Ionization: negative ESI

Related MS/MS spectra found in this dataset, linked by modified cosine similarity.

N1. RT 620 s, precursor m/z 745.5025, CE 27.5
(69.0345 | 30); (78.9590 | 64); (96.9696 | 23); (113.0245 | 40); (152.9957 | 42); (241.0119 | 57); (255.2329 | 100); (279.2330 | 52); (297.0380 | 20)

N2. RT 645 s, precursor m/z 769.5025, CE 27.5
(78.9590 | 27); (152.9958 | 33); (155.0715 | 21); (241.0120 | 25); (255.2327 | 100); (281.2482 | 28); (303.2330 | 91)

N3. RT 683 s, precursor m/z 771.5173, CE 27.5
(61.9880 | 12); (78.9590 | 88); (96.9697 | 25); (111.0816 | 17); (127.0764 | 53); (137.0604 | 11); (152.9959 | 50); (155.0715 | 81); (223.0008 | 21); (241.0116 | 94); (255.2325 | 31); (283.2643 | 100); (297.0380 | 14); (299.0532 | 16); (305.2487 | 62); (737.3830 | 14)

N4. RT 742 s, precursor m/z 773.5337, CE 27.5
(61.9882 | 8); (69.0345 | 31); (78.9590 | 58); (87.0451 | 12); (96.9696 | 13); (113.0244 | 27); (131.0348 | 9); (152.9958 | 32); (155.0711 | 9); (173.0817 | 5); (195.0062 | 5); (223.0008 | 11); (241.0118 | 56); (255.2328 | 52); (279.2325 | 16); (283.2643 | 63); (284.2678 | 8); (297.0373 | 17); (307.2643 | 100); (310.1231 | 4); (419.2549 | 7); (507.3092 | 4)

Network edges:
N3 = N2 +H2 (2.0149)
N4 = N3 +H2 (2.0164)
N4 = N1 +C2H4 (28.0312)

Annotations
N3: Lipid: PG 16:0_20:3 (C42H77O10P, [M-H]-).
N2: phosphatidylglycerol (or its isomer BMP); PG 16:0_20:4; C42H75O10P; [M-H]-.
N4: [M-H]- of PG 16:0_20:2, C42H79O10P (rule-based lipid annotation). Chain lengths come from the fragments; sn-positions and double-bond positions are open.
N1: phosphatidylglycerol (or its isomer BMP); PG 16:0_18:2; C40H75O10P; [M-H]-.
